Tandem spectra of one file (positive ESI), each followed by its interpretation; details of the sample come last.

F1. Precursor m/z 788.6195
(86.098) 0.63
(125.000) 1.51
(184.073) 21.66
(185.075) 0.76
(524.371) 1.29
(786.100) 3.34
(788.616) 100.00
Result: Level 3: PC 36:1 | C44H86NO8P | [M+H]+. RT = 7.3 min.
Peaks:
- 788.616 C44H87NO8P+ (precursor)
- 524.371 C26H55NO7P+
- 184.073 C5H15NO4P+
- 125.000 C2H6O4P+

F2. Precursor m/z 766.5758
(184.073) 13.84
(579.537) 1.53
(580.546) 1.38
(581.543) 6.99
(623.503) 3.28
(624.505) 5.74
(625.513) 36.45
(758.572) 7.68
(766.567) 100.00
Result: Not annotated. RT = 6.3 min

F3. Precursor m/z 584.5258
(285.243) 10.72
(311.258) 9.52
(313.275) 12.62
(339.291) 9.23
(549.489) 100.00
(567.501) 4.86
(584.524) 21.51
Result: Ion C35H70NO5+, likely [M+NH4]+ of C35H66O5; structure open. Class: Glycerolipids. (p = 1.00). RT = 7.5 min.
Peaks:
- 584.524 C35H70NO5+ (precursor)
- 567.501 C35H67O5+ (loss of NH3)
- 549.489 C35H65O4+ (loss of H2O + NH3)
- 339.291 C21H39O3+
- 313.275 C19H37O3+
- 311.258 C19H35O3+
- 285.243 C17H33O3+

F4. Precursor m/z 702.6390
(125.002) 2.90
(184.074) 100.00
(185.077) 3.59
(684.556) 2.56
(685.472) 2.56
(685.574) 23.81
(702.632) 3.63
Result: No confident match or formula. RT = 5.9 min

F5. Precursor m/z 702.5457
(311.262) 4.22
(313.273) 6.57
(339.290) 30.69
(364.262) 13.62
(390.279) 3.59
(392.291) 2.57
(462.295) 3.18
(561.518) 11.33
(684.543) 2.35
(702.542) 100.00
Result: Ion C39H77NO7P+, likely [M+H]+ of C39H76NO7P; structure open. Class: Glycerophospholipids. (p = 0.99). RT = 7.2 min.
Peaks:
- 702.542 C39H77NO7P+ (precursor)
- 392.291 C20H43NO4P+
- 390.279 C20H41NO4P+
- 339.290 C21H39O3+
- 313.273 C19H37O3+
- 311.262 C22H33N+•

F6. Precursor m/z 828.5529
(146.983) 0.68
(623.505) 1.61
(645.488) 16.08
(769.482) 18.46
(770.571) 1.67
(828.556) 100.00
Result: Ion C46H80NNaO8P+, likely [M+Na]+ of C46H80NO8P; structure open. Class: Glycerophospholipids. (p = 0.92). RT = 6.1 min.
Peaks:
- 828.556 C46H80NNaO8P+ (precursor)
- 769.482 C43H71NaO8P+ (loss of C3H9N)

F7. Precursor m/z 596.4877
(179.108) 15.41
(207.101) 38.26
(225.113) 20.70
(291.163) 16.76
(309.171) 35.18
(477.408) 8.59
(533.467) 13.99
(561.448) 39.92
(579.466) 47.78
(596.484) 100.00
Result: Unassigned. RT = 6.4 min

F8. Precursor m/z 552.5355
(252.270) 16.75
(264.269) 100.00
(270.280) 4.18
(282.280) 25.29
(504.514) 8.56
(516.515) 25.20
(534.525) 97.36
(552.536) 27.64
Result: [M+H]+ of Cer 18:1;O2/17:0, C35H69NO3 (rule-based lipid annotation). RT = 7.1 min.
Peaks:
- 552.536 C35H70NO3+ (precursor)
- 534.525 C35H68NO2+ (loss of H2O)
- 516.515 C35H66NO+ (loss of 2 H2O)
- 504.514 C34H66NO+ (loss of CH4O2)
- 282.280 C18H36NO+
- 270.280 C17H36NO+
- 264.269 C18H34N+
- 252.270 C17H34N+

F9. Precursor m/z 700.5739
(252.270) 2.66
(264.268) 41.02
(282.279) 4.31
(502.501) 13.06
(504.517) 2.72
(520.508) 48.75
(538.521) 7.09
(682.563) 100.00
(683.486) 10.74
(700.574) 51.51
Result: HexCer 18:1;O2/16:0, C40H77NO8, [M+H]+; hexosylceramide by its class-specific fragments. RT = 6.1 min.
Peaks:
- 700.574 C40H78NO8+ (precursor)
- 682.563 C40H76NO7+ (loss of H2O)
- 538.521 C34H68NO3+
- 520.508 C34H66NO2+
- 282.279 C18H36NO+
- 264.268 C18H34N+

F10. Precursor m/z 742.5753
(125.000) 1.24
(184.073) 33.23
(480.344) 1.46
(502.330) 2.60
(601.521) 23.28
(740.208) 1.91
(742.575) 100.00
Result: ether phosphatidylcholine; PC O-34:3; C42H80NO7P; [M+H]+. Sum composition; the individual chains are not resolved. RT = 6.5 min.
Peaks:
- 742.575 C42H81NO7P+ (precursor)
- 601.521 C39H69O4+
- 502.330 C26H49NO6P+
- 480.344 C24H51NO6P+
- 184.073 C5H15NO4P+

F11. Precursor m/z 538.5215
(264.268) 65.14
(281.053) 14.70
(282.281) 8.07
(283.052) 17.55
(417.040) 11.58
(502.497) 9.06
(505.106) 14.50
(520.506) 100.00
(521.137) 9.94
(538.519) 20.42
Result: Head-group and chain ions give ceramide: Cer 18:1;O2/16:0, C34H67NO3, [M+H]+. RT = 6.8 min.
Peaks:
- 538.519 C34H68NO3+ (precursor)
- 502.497 C34H64NO+ (loss of 2 H2O)
- 282.281 C18H36NO+
- 264.268 C18H34N+

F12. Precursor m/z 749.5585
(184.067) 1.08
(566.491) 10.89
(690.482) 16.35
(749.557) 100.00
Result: Ion C41H79N2NaO6P+, likely [M+Na]+ of C41H79N2O6P; structure open. Class: Sphingolipids. (p = 0.99). RT = 5.6 min.
Peaks:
- 749.557 C41H79N2NaO6P+ (precursor)
- 690.482 C38H70NNaO6P+ (loss of C3H9N)

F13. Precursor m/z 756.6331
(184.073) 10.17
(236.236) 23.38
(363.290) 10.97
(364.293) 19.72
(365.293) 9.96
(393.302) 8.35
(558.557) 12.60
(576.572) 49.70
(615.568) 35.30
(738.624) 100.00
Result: Ion C44H86NO8+, likely [M+H]+ of C44H85NO8; structure open. Class: Sphingolipids. (p = 0.97). RT = 7.4 min.
Peaks:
- 738.624 C44H84NO7+ (loss of H2O)
- 615.568 C41H75O3+
- 576.572 C38H74NO2+
- 363.290 C23H39O3+
- 236.236 C16H30N+
- 184.073 C9H12O4+•

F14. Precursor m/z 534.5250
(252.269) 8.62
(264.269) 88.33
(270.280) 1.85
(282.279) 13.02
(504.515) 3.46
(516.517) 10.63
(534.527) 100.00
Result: Composition C35H68NO2+; not identified further. Class: Sphingolipids. (p = 1.00). RT = 7.1 min.
Peaks:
- 534.527 C35H68NO2+ (precursor)
- 516.517 C35H66NO+ (loss of H2O)
- 282.279 C18H36NO+
- 264.269 C18H34N+
- 252.269 C17H34N+

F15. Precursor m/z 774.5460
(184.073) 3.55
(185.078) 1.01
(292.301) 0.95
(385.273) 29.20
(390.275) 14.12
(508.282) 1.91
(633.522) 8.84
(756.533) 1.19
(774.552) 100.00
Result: Precursor ion composition C45H77NO7P+; no structure assigned. RT = 6.7 min.
Peaks:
- 774.552 C45H77NO7P+ (precursor)
- 756.533 C45H75NO6P+ (loss of H2O)
- 508.282 C27H43NO6P+
- 390.275 C20H41NO4P+
- 184.073 C5H15NO4P+

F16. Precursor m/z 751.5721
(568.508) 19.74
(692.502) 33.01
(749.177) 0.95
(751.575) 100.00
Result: Lipid SM 36:2;O2 (C41H81N2O6P, [M+Na]+); chains and positions are not fixed. (p = 0.96). RT = 6.0 min.
Peaks:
- 751.575 C41H81N2NaO6P+ (precursor)
- 692.502 C38H72NNaO6P+ (loss of C3H9N)

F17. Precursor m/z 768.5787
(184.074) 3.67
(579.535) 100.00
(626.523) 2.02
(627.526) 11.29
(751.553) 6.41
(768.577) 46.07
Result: Fragments are those of a phosphatidylglycerol (or its isomer BMP). Mass fits PG 34:0, C40H79O10P, as [M+NH4]+. RT = 6.4 min.
Peaks:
- 768.577 C40H83NO10P+ (precursor)
- 751.553 C40H80O10P+ (loss of NH3)
- 579.535 C37H71O4+

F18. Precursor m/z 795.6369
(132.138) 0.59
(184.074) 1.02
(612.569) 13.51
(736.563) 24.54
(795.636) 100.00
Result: Ion C44H89N2NaO6P+, likely [M+Na]+ of C44H89N2O6P; structure open. Class: Sphingolipids. (p = 0.95). RT = 7.5 min.
Peaks:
- 795.636 C44H89N2NaO6P+ (precursor)
- 736.563 C41H80NNaO6P+ (loss of C3H9N)

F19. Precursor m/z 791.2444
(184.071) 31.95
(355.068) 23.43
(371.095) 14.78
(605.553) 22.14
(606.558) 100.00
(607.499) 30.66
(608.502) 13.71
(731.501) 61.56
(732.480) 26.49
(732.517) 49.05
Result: Not annotated. RT = 6.6 min

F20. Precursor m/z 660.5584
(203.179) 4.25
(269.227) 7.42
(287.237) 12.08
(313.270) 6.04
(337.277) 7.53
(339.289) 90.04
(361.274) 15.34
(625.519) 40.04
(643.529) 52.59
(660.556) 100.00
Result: [M+NH4]+ of DG 18:1_20:4, C41H70O5 (rule-based lipid annotation). RT = 7.6 min.
Peaks:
- 660.556 C41H74NO5+ (precursor)
- 643.529 C41H71O5+ (loss of NH3)
- 625.519 C41H69O4+ (loss of H2O + NH3)
- 361.274 C23H37O3+
- 339.289 C21H39O3+
- 287.237 C20H31O+
- 269.227 C20H29+
- 203.179 C15H23+

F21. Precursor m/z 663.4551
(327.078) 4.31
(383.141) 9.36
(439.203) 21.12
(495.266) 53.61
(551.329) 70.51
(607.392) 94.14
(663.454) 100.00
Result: [M+H]+, C42H63O4P, CC(C)(C)c1ccc(OP(=O)(Oc2ccc(C(C)(C)C)cc2C(C)(C)C)Oc2ccc(C(C)(C)C)cc2C(C)(C)C)c(C(C)(C)C)c1, Tris(2,4-di-tert-butylphenyl)phosphate [level 2]. Belongs to Organic acids and derivatives > Organic phosphoric acids and derivatives. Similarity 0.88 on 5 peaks. RT = 7.6 min.
Peaks:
- 663.454 C42H64O4P+ (precursor)
- 607.392 C38H56O4P+ (loss of C4H8)
- 551.329 C34H48O4P+
- 495.266 C30H40O4P+
- 439.203 C26H32O4P+
- 383.141 C22H24O4P+

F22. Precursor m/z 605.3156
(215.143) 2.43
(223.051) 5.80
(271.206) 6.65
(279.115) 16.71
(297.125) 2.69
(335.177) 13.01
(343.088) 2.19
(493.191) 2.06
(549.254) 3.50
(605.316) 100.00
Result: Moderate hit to Bis (2,4-di-tert-butylphenyl) pentaerythritol diphosphite, CC(C)(C)c1ccc(OP2OCC3(CO2)COP(Oc2ccc(C(C)(C)C)cc2C(C)(C)C)OC3)c(C(C)(C)C)c1; C33H50O6P2 as [M+H]+. The formula is firmer than the structure. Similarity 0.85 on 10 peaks. RT = 7.4 min.
Peaks:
- 605.316 C33H51O6P2+ (precursor)
- 335.177 C19H28O3P+
- 279.115 C15H20O3P+
- 271.206 C19H27O+
- 223.051 C11H12O3P+
- 215.143 C15H19O+

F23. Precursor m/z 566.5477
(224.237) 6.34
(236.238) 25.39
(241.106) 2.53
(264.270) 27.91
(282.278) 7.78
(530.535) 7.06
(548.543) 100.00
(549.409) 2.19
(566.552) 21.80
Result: Ion C36H72NO3+, likely [M+H]+ of C36H71NO3; structure open. Class: Sphingolipids. (p = 0.96). RT = 7.5 min.
Peaks:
- 566.552 C36H72NO3+ (precursor)
- 548.543 C36H70NO2+ (loss of H2O)
- 282.278 C18H36NO+
- 264.270 C18H34N+
- 236.238 C16H30N+
- 224.237 C15H30N+

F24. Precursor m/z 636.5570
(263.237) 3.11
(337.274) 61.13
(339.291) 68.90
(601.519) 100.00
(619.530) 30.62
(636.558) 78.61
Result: Fragments are those of a diacylglycerol. Mass fits DG 18:1_18:2, C39H70O5, as [M+NH4]+. Double-bond positions are not determined. RT = 7.6 min.
Peaks:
- 636.558 C39H74NO5+ (precursor)
- 619.530 C39H71O5+ (loss of NH3)
- 601.519 C39H69O4+ (loss of H2O + NH3)
- 339.291 C21H39O3+
- 337.274 C21H37O3+

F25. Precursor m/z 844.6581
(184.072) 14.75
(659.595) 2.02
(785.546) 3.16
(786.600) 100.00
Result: Unknown. RT = 7.1 min

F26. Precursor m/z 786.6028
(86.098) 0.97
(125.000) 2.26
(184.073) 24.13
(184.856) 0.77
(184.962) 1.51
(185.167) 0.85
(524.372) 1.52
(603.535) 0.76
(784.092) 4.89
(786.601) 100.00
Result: Lipid: PC 36:2 (C44H84NO8P, [M+H]+). RT = 6.8 min.
Peaks:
- 786.601 C44H85NO8P+ (precursor)
- 524.372 C26H55NO7P+
- 184.073 C5H15NO4P+
- 125.000 C2H6O4P+

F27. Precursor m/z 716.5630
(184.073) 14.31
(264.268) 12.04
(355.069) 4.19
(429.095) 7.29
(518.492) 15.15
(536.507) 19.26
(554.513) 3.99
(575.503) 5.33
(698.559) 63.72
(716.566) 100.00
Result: Ion C40H78NO9+, likely [M+H]+ of C40H77NO9; structure open. Class: Sphingolipids. (p = 0.97). RT = 5.9 min.
Peaks:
- 716.566 C40H78NO9+ (precursor)
- 698.559 C40H76NO8+ (loss of H2O)
- 575.503 C37H67O4+
- 554.513 C34H68NO4+
- 536.507 C34H66NO3+
- 518.492 C34H64NO2+
- 264.268 C18H34N+
- 184.073 C9H12O4+•

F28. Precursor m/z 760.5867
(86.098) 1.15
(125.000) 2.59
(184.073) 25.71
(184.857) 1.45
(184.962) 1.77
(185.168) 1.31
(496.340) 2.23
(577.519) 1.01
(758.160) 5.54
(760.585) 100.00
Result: Level 3: PC 34:1 | C42H82NO8P | [M+H]+. RT = 6.6 min.
Peaks:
- 760.585 C42H83NO8P+ (precursor)
- 496.340 C24H51NO7P+
- 184.073 C5H15NO4P+
- 125.000 C2H6O4P+

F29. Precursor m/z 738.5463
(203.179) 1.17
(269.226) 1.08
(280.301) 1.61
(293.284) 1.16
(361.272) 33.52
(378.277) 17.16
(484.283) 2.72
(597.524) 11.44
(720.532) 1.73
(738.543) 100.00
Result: Ion C42H77NO7P+, likely [M+H]+ of C42H76NO7P; structure open. Class: Glycerophospholipids. (p = 0.99). RT = 6.9 min.
Peaks:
- 738.543 C42H77NO7P+ (precursor)
- 720.532 C42H75NO6P+ (loss of H2O)
- 597.524 C40H69O3+
- 484.283 C25H43NO6P+
- 378.277 C19H41NO4P+
- 361.272 C23H37O3+
- 280.301 C19H38N+

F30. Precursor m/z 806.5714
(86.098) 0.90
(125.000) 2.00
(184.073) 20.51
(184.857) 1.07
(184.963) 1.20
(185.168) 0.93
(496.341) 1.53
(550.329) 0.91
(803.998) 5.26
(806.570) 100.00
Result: [M+H]+ of PC 38:6, C46H80NO8P (rule-based lipid annotation). Sum composition; the individual chains are not resolved. RT = 6.1 min.
Peaks:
- 806.570 C46H81NO8P+ (precursor)
- 550.329 C30H49NO6P+
- 184.073 C5H15NO4P+
- 125.000 C2H6O4P+

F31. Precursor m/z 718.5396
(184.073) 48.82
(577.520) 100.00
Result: Composition C39H77NO8P+; not identified further. Class: Glycerophospholipids. (p = 0.99). RT = 6.8 min.
Peaks:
- 577.520 C37H69O4+
- 184.073 C5H15NO4P+

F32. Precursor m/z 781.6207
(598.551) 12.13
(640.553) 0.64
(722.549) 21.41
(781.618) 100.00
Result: Ion C43H87N2NaO6P+, likely [M+Na]+ of C43H87N2O6P; structure open. Class: Sphingolipids. (p = 0.90). RT = 7.2 min.
Peaks:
- 781.618 C43H87N2NaO6P+ (precursor)
- 722.549 C40H78NNaO6P+ (loss of C3H9N)

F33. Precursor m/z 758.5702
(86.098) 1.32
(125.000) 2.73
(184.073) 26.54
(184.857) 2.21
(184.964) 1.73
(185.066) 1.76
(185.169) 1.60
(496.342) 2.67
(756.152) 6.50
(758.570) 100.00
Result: phosphatidylcholine; PC 34:2; C42H80NO8P; [M+H]+. RT = 6.2 min.
Peaks:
- 758.570 C42H81NO8P+ (precursor)
- 496.342 C24H51NO7P+
- 184.073 C5H15NO4P+
- 125.000 C2H6O4P+

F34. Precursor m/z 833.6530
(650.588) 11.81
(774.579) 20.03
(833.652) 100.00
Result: Lipid SM 42:3;O2 (C47H91N2O6P, [M+Na]+); chains and positions are not fixed. (p = 1.00). RT = 7.3 min.
Peaks:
- 833.652 C47H91N2NaO6P+ (precursor)
- 774.579 C44H82NNaO6P+ (loss of C3H9N)

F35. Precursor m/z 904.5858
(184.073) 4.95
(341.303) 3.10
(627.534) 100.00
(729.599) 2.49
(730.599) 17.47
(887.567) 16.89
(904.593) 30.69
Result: Ion C47H87NO13P+, likely [M+NH4]+ of C47H83O13P; structure open. Class: Glycerophospholipids. (p = 0.98). RT = 6.0 min.
Peaks:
- 904.593 C47H87NO13P+ (precursor)
- 887.567 C47H84O13P+ (loss of NH3)
- 730.599 C45H80NO6+
- 627.534 C41H71O4+
- 184.073 C5H15NO4P+

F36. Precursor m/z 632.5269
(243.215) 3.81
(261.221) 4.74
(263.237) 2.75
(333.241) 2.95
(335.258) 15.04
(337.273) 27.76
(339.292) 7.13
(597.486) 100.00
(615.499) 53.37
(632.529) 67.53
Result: Head-group and chain ions give diacylglycerol: DG 18:2_18:3, C39H66O5, [M+NH4]+. RT = 7.0 min.
Peaks:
- 632.529 C39H70NO5+ (precursor)
- 615.499 C39H67O5+ (loss of NH3)
- 597.486 C39H65O4+ (loss of H2O + NH3)
- 337.273 C21H37O3+
- 335.258 C21H35O3+
- 261.221 C18H29O+

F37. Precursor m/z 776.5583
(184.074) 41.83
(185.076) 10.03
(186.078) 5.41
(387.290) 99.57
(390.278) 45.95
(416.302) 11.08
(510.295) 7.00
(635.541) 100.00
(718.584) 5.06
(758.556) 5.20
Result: Composition C45H79NO7P+; not identified further. Class: Glycerophospholipids. (p = 0.99). RT = 6.8 min.
Peaks:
- 635.541 C43H71O3+
- 387.290 C25H39O3+
- 184.074 C5H15NO4P+

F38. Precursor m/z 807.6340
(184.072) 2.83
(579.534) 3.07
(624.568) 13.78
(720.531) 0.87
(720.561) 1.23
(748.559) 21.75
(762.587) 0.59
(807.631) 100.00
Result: Lipid SM 40:2;O2 (C45H89N2O6P, [M+Na]+); chains and positions are not fixed. (p = 0.98). RT = 7.2 min.
Peaks:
- 807.631 C45H89N2NaO6P+ (precursor)
- 748.559 C42H80NNaO6P+ (loss of C3H9N)
- 720.531 C40H76NNaO6P+ (loss of C5H13N)
- 624.568 C40H75NNaO2+

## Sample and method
Sample: run type: pooled QC
Project: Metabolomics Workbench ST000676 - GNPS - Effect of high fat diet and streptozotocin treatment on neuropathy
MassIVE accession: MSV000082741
